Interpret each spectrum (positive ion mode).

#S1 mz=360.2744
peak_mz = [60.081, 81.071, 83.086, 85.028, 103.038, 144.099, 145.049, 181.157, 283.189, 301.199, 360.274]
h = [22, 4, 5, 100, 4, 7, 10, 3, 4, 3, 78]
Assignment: Lipid: CAR 12:0;O (C19H37NO5, [M+H]+).
Annotated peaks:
  60.081 C3H10N+
  83.086 C6H11+
  85.028 C4H5O2+
  145.049 C6H9O4+
  283.189 C16H27O4+
  360.274 precursor

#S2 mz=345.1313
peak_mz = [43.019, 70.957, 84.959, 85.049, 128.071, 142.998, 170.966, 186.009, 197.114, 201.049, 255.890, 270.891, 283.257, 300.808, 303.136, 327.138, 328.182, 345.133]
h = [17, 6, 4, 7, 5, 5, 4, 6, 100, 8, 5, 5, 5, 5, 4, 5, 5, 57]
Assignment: Not annotated.

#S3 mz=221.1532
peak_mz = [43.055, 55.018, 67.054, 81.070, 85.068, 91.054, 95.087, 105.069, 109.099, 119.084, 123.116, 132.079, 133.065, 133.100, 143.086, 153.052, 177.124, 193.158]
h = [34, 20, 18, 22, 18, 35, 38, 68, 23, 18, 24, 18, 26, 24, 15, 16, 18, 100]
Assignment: Composition C14H21O2+; not identified further. Estimated probability 0.99.
Annotated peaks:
  43.055 C3H7+
  55.018 C3H3O+
  67.054 C5H7+
  81.070 C6H9+
  91.054 C7H7+
  105.069 C8H9+
  123.116 C9H15+
  133.065 C9H9O+
  133.100 C10H13+
  193.158 C13H21O+

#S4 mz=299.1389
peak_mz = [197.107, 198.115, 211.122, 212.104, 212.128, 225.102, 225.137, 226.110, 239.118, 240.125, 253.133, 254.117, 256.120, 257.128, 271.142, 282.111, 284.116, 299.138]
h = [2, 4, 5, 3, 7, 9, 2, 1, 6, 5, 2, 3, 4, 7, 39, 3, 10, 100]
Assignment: Formula C17H18N2O3 ([M+H]+), rings plus double bonds: 10. No structure assigned.
Annotated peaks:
  197.107 C13H13N2+
  198.115 C13H14N2+•
  211.122 C14H15N2+
  225.102 C14H13N2O+
  239.118 C15H15N2O+
  240.125 C15H16N2O+•
  253.133 C16H17N2O+
  254.117 C16H16NO2+
  257.128 C15H17N2O2+
  271.142 C16H19N2O2+
  282.111 C17H16NO3+
  299.138 precursor

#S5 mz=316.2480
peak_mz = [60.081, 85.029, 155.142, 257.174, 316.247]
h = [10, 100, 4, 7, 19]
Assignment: C17H33NO4, seen as [M+H]+: CAR 10:0. Compound class: acylcarnitine. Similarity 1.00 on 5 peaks.
Annotated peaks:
  60.081 C3H10N+
  85.029 C4H5O2+
  155.142 C10H19O+
  257.174 C14H25O4+
  316.247 precursor

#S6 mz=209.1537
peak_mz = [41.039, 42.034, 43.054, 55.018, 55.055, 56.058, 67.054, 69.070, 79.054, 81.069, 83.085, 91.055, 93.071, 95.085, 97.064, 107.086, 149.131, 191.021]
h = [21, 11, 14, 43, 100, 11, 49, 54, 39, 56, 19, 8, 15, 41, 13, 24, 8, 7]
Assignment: Composition C13H21O2+; not identified further. Estimated probability 1.00.
Annotated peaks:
  41.039 C3H5+
  43.054 C3H7+
  55.018 C3H3O+
  55.055 C4H7+
  67.054 C5H7+
  69.070 C5H9+
  79.054 C6H7+
  81.069 C6H9+
  83.085 C6H11+
  91.055 C7H7+
  95.085 C7H11+
  97.064 C6H9O+
  107.086 C8H11+

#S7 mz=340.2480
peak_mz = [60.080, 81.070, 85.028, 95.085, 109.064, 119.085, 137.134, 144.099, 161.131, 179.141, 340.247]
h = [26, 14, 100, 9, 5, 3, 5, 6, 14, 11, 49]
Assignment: Lipid: CAR 12:2 (C19H33NO4, [M+H]+).
Annotated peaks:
  60.080 C3H10N+
  81.070 C6H9+
  85.028 C4H5O2+
  95.085 C7H11+
  109.064 C7H9O+
  161.131 C12H17+
  340.247 precursor

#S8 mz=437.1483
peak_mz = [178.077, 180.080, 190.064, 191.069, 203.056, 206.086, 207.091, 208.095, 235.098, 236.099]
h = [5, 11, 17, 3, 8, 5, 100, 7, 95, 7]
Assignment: Putatively Losartan carboxylic acid (C22H21ClN6O2, [M+H]+): [nH]1nnc(-c2ccccc2-c2ccc(Cn3c(CCCC)nc(Cl)c3C(=O)O)cc2)n1. Belongs to Benzenoids > Benzene and substituted derivatives. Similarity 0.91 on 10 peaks.
Annotated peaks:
  180.080 C13H10N+
  190.064 C14H8N+
  203.056 C9H7N4O2+
  207.091 C14H11N2+
  235.098 C14H11N4+ (*Cc1ccc(-c2ccccc2-c2nn[nH]n2)cc1)

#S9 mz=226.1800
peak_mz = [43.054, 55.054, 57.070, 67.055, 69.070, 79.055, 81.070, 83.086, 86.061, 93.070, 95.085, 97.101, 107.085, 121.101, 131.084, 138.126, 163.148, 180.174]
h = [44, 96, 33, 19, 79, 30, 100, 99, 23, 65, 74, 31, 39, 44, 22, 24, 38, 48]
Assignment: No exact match. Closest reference: FA 13:1;O2 ([M+H-H2O]+ 227.1642), shifted by -0.9840 (+HN -O). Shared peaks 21, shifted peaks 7. That gives C13H24NO2+. Probably O replaced by NH (such as acid to amide); the site is not known. Treat the relationship as a lead only.
Annotated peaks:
  55.054 C4H7+
  57.070 C4H9+
  67.055 C5H7+
  69.070 C5H9+
  79.055 C6H7+
  81.070 C6H9+
  83.086 C6H11+
  93.070 C7H9+
  95.085 C7H11+
  97.101 C7H13+
  107.085 C8H11+
  121.101 C9H13+
  163.148 C12H19+
  180.174 C12H22N+

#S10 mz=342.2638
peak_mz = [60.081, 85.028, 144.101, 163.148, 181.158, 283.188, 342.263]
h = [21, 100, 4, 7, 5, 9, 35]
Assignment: Fragments are those of a acylcarnitine. Mass fits CAR 12:1, C19H35NO4, as [M+H]+.
Annotated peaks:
  60.081 C3H10N+
  85.028 C4H5O2+
  144.101 C7H14NO2+
  163.148 C12H19+
  181.158 C12H21O+
  342.263 precursor

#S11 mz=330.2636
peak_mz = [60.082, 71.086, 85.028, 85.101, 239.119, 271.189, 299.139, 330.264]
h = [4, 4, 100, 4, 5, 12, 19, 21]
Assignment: Fragments are those of a acylcarnitine. Mass fits CAR 11:0, C18H35NO4, as [M+H]+.
Annotated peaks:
  85.028 C4H5O2+
  85.101 C6H13+
  271.189 C15H27O4+
  330.264 precursor

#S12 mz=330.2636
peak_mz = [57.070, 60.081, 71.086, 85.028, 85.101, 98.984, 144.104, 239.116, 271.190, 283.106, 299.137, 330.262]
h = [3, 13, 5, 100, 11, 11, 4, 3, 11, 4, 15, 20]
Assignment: Fragments are those of a acylcarnitine. Mass fits CAR 11:0, C18H35NO4, as [M+H]+.
Annotated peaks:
  60.081 C3H10N+
  71.086 C5H11+
  85.028 C4H5O2+
  85.101 C6H13+
  271.190 C15H27O4+
  330.262 precursor

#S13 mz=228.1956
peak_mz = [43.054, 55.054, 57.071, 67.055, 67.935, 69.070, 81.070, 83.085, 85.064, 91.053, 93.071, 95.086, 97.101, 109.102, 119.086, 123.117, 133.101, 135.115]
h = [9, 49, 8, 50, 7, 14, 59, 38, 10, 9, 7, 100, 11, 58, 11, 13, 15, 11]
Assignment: Composition C13H26NO2+; not identified further. Estimated probability 1.00.
Annotated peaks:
  43.054 C3H7+
  55.054 C4H7+
  57.071 C4H9+
  67.055 C5H7+
  69.070 C5H9+
  81.070 C6H9+
  83.085 C6H11+
  85.064 C5H9O+
  91.053 C7H7+
  95.086 C7H11+
  97.101 C7H13+
  109.102 C8H13+
  123.117 C9H15+
  133.101 C10H13+

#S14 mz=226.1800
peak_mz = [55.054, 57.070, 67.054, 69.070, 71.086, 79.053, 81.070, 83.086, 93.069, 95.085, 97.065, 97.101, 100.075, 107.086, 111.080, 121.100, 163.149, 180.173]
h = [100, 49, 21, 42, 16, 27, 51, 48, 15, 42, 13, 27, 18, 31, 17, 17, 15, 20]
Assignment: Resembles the [M+H-H2O]+ spectrum of FA 13:1;O2 (m/z 227.1642); the precursor differs by +HN -O. (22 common, 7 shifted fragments) That gives C13H24NO2+. Likely change: O replaced by NH (such as acid to amide). Treat the relationship as a lead only.
Annotated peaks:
  55.054 C4H7+
  57.070 C4H9+
  67.054 C5H7+
  69.070 C5H9+
  71.086 C5H11+
  79.053 C6H7+
  81.070 C6H9+
  83.086 C6H11+
  93.069 C7H9+
  95.085 C7H11+
  97.065 C6H9O+
  97.101 C7H13+
  100.075 C5H10NO+
  107.086 C8H11+
  111.080 C7H11O+
  121.100 C9H13+
  163.149 C12H19+

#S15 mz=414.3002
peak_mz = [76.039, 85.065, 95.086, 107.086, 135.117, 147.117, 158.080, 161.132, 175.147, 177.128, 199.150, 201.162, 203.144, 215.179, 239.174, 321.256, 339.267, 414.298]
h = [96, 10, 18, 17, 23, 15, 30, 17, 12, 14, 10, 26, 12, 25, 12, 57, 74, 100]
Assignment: Composition C26H40NO3+; not identified further. Class: Steroids and steroid derivatives. Estimated probability 1.00.
Annotated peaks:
  76.039 C2H6NO2+
  85.065 C5H9O+
  95.086 C7H11+
  107.086 C8H11+
  135.117 C10H15+
  147.117 C11H15+
  161.132 C12H17+
  175.147 C13H19+
  215.179 C16H23+
  321.256 C24H33+
  339.267 C24H35O+
  414.298 precursor

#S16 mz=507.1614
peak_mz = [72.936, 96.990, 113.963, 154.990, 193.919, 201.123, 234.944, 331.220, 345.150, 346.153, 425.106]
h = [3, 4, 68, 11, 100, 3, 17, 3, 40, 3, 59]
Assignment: Not annotated.

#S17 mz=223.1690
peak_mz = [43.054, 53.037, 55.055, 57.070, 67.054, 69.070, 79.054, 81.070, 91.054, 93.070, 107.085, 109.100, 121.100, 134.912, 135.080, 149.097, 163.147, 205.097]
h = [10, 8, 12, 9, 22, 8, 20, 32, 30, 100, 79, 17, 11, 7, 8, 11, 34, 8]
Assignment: Composition C14H23O2+; not identified further. Estimated probability 1.00.
Annotated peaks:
  43.054 C3H7+
  55.055 C4H7+
  57.070 C4H9+
  67.054 C5H7+
  69.070 C5H9+
  79.054 C6H7+
  81.070 C6H9+
  91.054 C7H7+
  93.070 C7H9+
  107.085 C8H11+
  109.100 C8H13+
  121.100 C9H13+
  135.080 C9H11O+
  163.147 C12H19+

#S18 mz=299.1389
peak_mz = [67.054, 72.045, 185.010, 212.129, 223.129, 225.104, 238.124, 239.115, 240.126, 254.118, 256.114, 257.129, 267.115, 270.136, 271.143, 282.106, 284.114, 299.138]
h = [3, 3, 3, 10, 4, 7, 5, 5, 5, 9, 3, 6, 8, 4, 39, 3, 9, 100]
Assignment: Composition C17H19N2O3+; not identified further. Estimated probability 0.92.
Annotated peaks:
  67.054 C5H7+
  240.126 C15H16N2O+•
  257.129 C15H17N2O2+
  271.143 C16H19N2O2+
  284.114 C16H16N2O3+•
  299.138 precursor

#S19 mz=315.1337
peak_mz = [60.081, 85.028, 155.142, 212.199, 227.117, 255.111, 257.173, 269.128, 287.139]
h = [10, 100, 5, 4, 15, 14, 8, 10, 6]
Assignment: C17H19N2O4+; most likely C17H18N2O4 as [M+H]+. No structure assigned. Estimated probability 0.86.
Candidates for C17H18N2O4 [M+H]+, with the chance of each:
  C=CC1=C(C)C(=O)NC1=Cc1[nH]c(C=O)c(CCC(=O)O)c1C, p=0.08
  C=CC1=C(C)C(=Cc2[nH]c(C=O)c(CCC(=O)O)c2C)NC1=O, p=0.04
  not listed, p=0.88
Annotated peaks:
  60.081 C3H10N+
  85.028 C4H5O2+
  227.117 C14H15N2O+
  255.111 C15H15N2O2+
  269.128 C16H17N2O2+
  287.139 C16H19N2O3+

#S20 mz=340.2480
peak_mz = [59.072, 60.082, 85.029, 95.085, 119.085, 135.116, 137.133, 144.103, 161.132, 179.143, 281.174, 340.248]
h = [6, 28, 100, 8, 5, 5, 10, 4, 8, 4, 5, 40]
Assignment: Lipid: CAR 12:2 (C19H33NO4, [M+H]+).
Annotated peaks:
  60.082 C3H10N+
  85.029 C4H5O2+
  95.085 C7H11+
  119.085 C9H11+
  135.116 C10H15+
  161.132 C12H17+
  281.174 C16H25O4+
  340.248 precursor

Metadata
Organism: Homo sapiens
Instrument: 6545 Q-TOF LC/MS
Project: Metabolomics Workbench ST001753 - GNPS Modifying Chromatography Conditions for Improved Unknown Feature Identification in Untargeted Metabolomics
Tags: GNPS
Accession: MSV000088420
